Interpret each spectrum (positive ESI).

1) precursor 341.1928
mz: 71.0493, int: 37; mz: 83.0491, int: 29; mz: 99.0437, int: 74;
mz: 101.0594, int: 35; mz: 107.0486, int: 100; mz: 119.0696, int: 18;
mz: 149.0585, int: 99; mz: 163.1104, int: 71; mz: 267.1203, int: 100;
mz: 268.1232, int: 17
Ion formula C18H29O6+; adduct and structure open. Likely class: Benzene and substituted derivatives. Observed at 872 s.
Peaks:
m/z 267.1203 C14H19O5+
m/z 163.1104 C11H15O+
m/z 149.0585 C9H9O2+
m/z 119.0696 C5H11O3+
m/z 107.0486 C7H7O+
m/z 101.0594 C5H9O2+
m/z 99.0437 C5H7O2+
m/z 83.0491 C5H7O+
m/z 71.0493 C4H7O+

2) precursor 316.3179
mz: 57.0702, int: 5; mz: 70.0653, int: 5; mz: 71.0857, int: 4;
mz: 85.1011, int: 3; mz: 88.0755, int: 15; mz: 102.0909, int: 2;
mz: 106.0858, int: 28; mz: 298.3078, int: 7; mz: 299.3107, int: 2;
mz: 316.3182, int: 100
Ion formula C19H42NO2+; adduct and structure open. Observed at 860 s.
Peaks:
m/z 316.3182 C19H42NO2+ (precursor)
m/z 298.3078 C19H40NO+
m/z 85.1011 C6H13+
m/z 71.0857 C5H11+
m/z 57.0702 C4H9+

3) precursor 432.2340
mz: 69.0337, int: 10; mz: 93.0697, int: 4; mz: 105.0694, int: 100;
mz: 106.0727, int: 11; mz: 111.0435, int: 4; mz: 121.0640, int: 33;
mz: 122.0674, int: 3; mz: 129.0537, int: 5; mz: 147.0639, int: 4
C24H34NO6+; most likely C24H30O6 as [M+NH4]+. No structure assigned. Observed at 858 s.
Peaks:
m/z 129.0537 C6H9O3+
m/z 121.0640 C8H9O+
m/z 105.0694 C8H9+
m/z 93.0697 C7H9+
m/z 69.0337 C4H5O+

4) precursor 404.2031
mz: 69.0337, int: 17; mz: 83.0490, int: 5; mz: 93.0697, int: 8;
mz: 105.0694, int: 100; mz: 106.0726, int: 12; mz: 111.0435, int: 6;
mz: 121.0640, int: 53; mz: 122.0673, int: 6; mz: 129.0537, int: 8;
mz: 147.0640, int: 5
C22H30NO6+; most likely C22H26O6 as [M+NH4]+. No structure assigned. Observed at 856 s.
Peaks:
m/z 147.0640 C6H11O4+
m/z 129.0537 C6H9O3+
m/z 121.0640 C8H9O+
m/z 111.0435 C6H7O2+
m/z 105.0694 C8H9+
m/z 93.0697 C7H9+
m/z 83.0490 C5H7O+
m/z 69.0337 C4H5O+
Chance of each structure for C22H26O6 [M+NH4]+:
Cc1ccc(C2OC3COC(c4ccc(C)cc4)OC3C(C(O)CO)O2)cc1 38%
Cc1ccc(C2OCC(C(O)C(O)C3COC(c4ccc(C)cc4)O3)O2)cc1 9%
Cc1ccccc1C1OC2COC(c3ccccc3C)OC2C(C(O)CO)O1 4%
Cc1ccc(C2OCC(C3OC(c4ccc(C)cc4)OC3C(O)CO)O2)cc1 3%
not listed 46%

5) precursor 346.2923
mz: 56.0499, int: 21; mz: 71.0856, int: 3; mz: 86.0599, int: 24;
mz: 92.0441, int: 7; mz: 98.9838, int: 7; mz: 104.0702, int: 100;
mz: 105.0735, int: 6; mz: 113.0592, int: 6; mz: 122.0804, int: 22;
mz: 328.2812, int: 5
Ion formula C19H40NO4+; adduct and structure open. Likely class: Fatty Acyls. Observed at 846 s.
Peaks:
m/z 328.2812 C19H38NO3+
m/z 122.0804 C4H12NO3+
m/z 113.0592 C6H9O2+
m/z 104.0702 C4H10NO2+
m/z 86.0599 C4H8NO+
m/z 56.0499 C3H6N+

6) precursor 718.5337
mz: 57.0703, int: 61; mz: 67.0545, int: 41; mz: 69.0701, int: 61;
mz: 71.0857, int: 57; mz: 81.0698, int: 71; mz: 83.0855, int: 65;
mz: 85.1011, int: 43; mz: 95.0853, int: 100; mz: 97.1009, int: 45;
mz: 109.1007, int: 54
Ion formula C39H77NO8P+; adduct and structure open. Likely class: Glycerophospholipids. Observed at 838 s.
Peaks:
m/z 109.1007 C8H13+
m/z 97.1009 C7H13+
m/z 95.0853 C7H11+
m/z 85.1011 C6H13+
m/z 83.0855 C6H11+
m/z 81.0698 C6H9+
m/z 71.0857 C5H11+
m/z 69.0701 C5H9+
m/z 67.0545 C5H7+
m/z 57.0703 C4H9+

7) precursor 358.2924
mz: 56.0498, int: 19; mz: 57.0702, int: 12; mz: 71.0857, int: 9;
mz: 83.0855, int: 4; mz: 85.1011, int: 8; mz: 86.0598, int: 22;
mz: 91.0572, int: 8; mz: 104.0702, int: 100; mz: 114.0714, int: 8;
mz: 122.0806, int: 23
Ion formula C20H40NO4+; adduct and structure open. Observed at 843 s.
Peaks:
m/z 122.0806 C4H12NO3+
m/z 104.0702 C4H10NO2+
m/z 86.0598 C4H8NO+
m/z 85.1011 C6H13+
m/z 71.0857 C5H11+
m/z 57.0702 C4H9+
m/z 56.0498 C3H6N+

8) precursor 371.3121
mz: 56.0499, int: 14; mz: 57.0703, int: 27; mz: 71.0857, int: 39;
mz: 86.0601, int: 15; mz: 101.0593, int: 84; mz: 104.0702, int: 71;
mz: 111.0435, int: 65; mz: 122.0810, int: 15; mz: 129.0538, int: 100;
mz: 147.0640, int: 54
C22H43O4+; most likely C22H42O4 as [M+H]+. No structure assigned. Likely class: Fatty Acyls. Observed at 866 s.
Peaks:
m/z 147.0640 C6H11O4+
m/z 129.0538 C6H9O3+
m/z 111.0435 C6H7O2+
m/z 101.0593 C5H9O2+
m/z 71.0857 C5H11+
m/z 57.0703 C4H9+
Chance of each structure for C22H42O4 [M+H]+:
Di(2-ethylhexyl) adipate, CCCCC(CC)COC(=O)CCCCC(=O)OCC(CC)CCCC 30%
Dioctyl adipate, CCCCCCCCOC(=O)CCCCC(=O)OCCCCCCCC 16%
bis(6-methylheptyl) hexanedioate, CC(C)CCCCCOC(=O)CCCCC(=O)OCCCCCC(C)C 3%
not listed 51%

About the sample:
Organism: Theonella swinhoei
Acquired on: Q Exactive
Study design: Extracts of whole Theonella swinhoei (yellow chemotype) sponge were compared with two Entotheonella-enriched cell fractions obtained by differential centrifugation. The aim is to link the sponge's polyketides and modified peptides to the Entotheonella symbiont.
This injection: strain: yellow chemotype
Data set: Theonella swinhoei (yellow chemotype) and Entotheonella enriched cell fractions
